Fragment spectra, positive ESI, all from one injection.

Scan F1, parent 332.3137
[[91.0535,2] "C7H7+";[118.0853,2] "C5H12NO2+";[122.0802,20] "C4H12NO3+";[240.2664,4] "C16H34N+ loss of C3H8O3";[270.2769,1];[284.2923,21] "C18H38NO+ loss of CH4O2";[314.3034,3] "C19H40NO2+ loss of H2O";[332.3117,100] "C19H42NO3+ precursor"]
Interpretation: Tentative composition C19H42NO3+. Observed at 24.8 min.

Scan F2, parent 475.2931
[[133.0848,3];[135.0793,2];[155.0087,2];[251.0444,8] "C12H12O4P+";[307.1065,52] "C16H20O4P+";[338.2215,5];[345.2359,4];[363.1682,100] "C20H28O4P+";[401.1835,4];[415.3140,2];[419.2299,33] "C24H36O4P+ loss of C4H8";[475.2863,2]]
Interpretation: Ion C28H44O4P+, likely [M+H]+ of C28H43O4P; structure open. Class: Organic phosphoric acids and derivatives. Observed at 24.9 min.
Chance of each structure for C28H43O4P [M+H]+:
  bis(2,4-ditert-butylphenyl) hydrogen phosphate, CC(C)(C)c1ccc(OP(=O)(O)Oc2ccc(C(C)(C)C)cc2C(C)(C)C)c(C(C)(C)C)c1: 35%
  none of these: 65%

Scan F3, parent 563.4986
[[93.0691,7] "C7H9+";[95.0848,64] "C7H11+";[97.1004,30] "C7H13+";[107.0846,7] "C8H11+";[109.1003,41] "C8H13+";[111.1158,16] "C8H15+";[121.1001,29] "C9H13+";[123.1158,24] "C9H15+";[135.1156,28] "C10H15+";[137.1312,14] "C10H17+";[149.1311,15] "C11H17+";[151.1467,9] "C11H19+";[163.1467,6] "C12H19+";[165.1624,4] "C12H21+";[233.2242,8] "C17H29+";[239.2349,11] "C16H31O+";[251.2347,19] "C17H31O+";[563.4988,100] "C36H67O4+ precursor"]
Interpretation: Composition C36H67O4+; not identified further. Class: Glycerolipids. Observed at 24.9 min.

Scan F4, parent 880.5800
[[99.1302,2];[102.0080,2];[137.0371,3];[184.0717,100] "C5H15NO4P+";[193.1074,2];[199.7817,3];[229.7366,2];[235.8107,2];[254.9888,2];[283.0173,4];[336.3792,2];[564.8157,2];[588.4858,2];[736.5697,2]]
Interpretation: Fragments are those of a phosphatidylcholine. Mass fits PC 44:11, C52H82NO8P, as [M+H]+. Observed at 25.0 min.

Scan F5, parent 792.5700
[[129.0538,3];[184.0717,100] "C5H15NO4P+";[481.2720,11];[535.3210,9];[565.6741,2];[605.5327,2];[607.5507,10]]
Interpretation: Ion C42H83NO10P+, likely [M+H]+ of C42H82NO10P; structure open. Class: Glycerophospholipids. Observed at 25.3 min.

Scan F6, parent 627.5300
[[91.0536,25] "C7H7+";[93.0692,64] "C7H9+";[95.0848,100] "C7H11+";[97.1004,39] "C7H13+";[105.0690,26] "C8H9+";[107.0846,50] "C8H11+";[109.1003,61] "C8H13+";[119.0846,30] "C9H11+";[121.1001,70] "C9H13+";[123.1157,26] "C9H15+";[131.0844,20] "C10H11+";[133.0999,23] "C10H13+";[135.1156,51] "C10H15+";[149.1311,23] "C11H17+";[163.1467,27] "C12H19+";[265.2502,22] "C18H33O+";[341.3020,25] "C21H41O3+";[627.5289,95] "C41H71O4+ precursor"]
Interpretation: Ion C41H71O4+, likely [M+H-H2O]+ of C41H72O5; structure open. Class: Glycerolipids. Observed at 25.4 min.

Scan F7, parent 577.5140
[[93.0691,7] "C7H9+";[95.0848,65] "C7H11+";[97.1004,30] "C7H13+";[107.0847,6] "C8H11+";[109.1003,50] "C8H13+";[111.1159,15] "C8H15+";[121.1001,26] "C9H13+";[123.1158,24] "C9H15+";[135.1156,26] "C10H15+";[137.1313,11] "C10H17+";[149.1311,13] "C11H17+";[151.1463,6] "C11H19+";[153.1257,5] "C10H17O+";[165.1622,7] "C12H21+";[239.2351,13] "C16H31O+";[247.2394,9] "C18H31+";[265.2504,22] "C18H33O+";[577.5141,100] "C37H69O4+ precursor"]
Interpretation: Composition C37H69O4+; not identified further. Observed at 25.7 min.

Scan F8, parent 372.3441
[[129.0900,44] "C7H13O2+";[270.2771,33] "C17H36NO+";[283.2611,12] "C18H35O2+ loss of C4H11NO";[372.3441,100] "C22H46NO3+ precursor"]
Interpretation: Tentative composition C22H46NO3+. Observed at 25.9 min.

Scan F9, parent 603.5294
[[93.0692,15] "C7H9+";[95.0848,79] "C7H11+";[97.1004,44] "C7H13+";[107.0846,15] "C8H11+";[109.1003,54] "C8H13+";[111.1159,23] "C8H15+";[121.1001,57] "C9H13+";[123.1158,24] "C9H15+";[135.1156,55] "C10H15+";[137.1312,9] "C10H17+";[149.1310,29] "C11H17+";[151.1468,9] "C11H19+";[153.1261,9] "C10H17O+";[163.1466,15] "C12H19+";[165.1624,9] "C12H21+";[247.2399,22] "C18H31+";[265.2502,47] "C18H33O+";[603.5294,100] "C39H71O4+ precursor"]
Interpretation: Ion C39H71O4+, likely [M+H-H2O]+ of C39H72O5; structure open. Observed at 26.0 min.

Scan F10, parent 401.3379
[[95.0849,4] "C7H11+";[109.1004,3] "C8H13+";[123.1160,2] "C9H15+";[135.1157,2] "C10H15+";[147.1157,1] "C11H15+";[157.1001,2] "C12H13+";[159.1156,3] "C12H15+";[163.1104,2] "C11H15O+";[173.1312,1] "C13H17+";[175.1105,5] "C12H15O+";[213.1622,1] "C16H21+";[219.2093,1] "C16H27+";[247.2401,2] "C18H31+";[253.1931,2];[271.2037,2] "C19H27O+";[365.3175,10] "C27H41+ loss of 2 H2O";[383.3278,18] "C27H43O+ loss of H2O";[401.3380,100] "C27H45O2+ precursor"]
Interpretation: Composition C27H45O2+; not identified further. Class: Steroids and steroid derivatives. Observed at 26.0 min.

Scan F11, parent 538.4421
[[270.2769,12] "C17H36NO+";[288.2868,1] "C17H38NO2+";[295.1881,6] "C17H27O4+";[338.2296,4] "C19H32NO4+";[356.2399,5] "C19H34NO5+";[520.4319,27] "C32H58NO4+ loss of H2O";[538.4419,100] "C32H60NO5+ precursor"]
Interpretation: Tentative composition C32H60NO5+. Observed at 26.0 min.

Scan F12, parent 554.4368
[[176.0905,2];[212.2355,4] "C14H30N+";[270.2770,18] "C17H36NO+";[288.2873,60] "C17H38NO2+";[311.1826,1];[314.2670,1];[344.2765,15] "C19H38NO4+";[345.2844,24];[372.2342,2] "C19H34NO6+";[428.2961,2];[536.4264,8] "C32H58NO5+ loss of H2O";[554.4369,100] "C32H60NO6+ precursor"]
Interpretation: Tentative composition C32H60NO6+. Observed at 26.1 min.

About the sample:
Sample origin: Homo sapiens
Mass spectrometer: LTQ Orbitrap Velos
Preparation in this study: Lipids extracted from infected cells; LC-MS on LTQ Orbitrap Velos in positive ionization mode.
Material: cells
Strain: 2B4
Dose: MOI 5
Time: 48 h post-infection
Method: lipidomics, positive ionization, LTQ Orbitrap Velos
Treatment: icSARS-CoV delta ORF6 mutant infection
Data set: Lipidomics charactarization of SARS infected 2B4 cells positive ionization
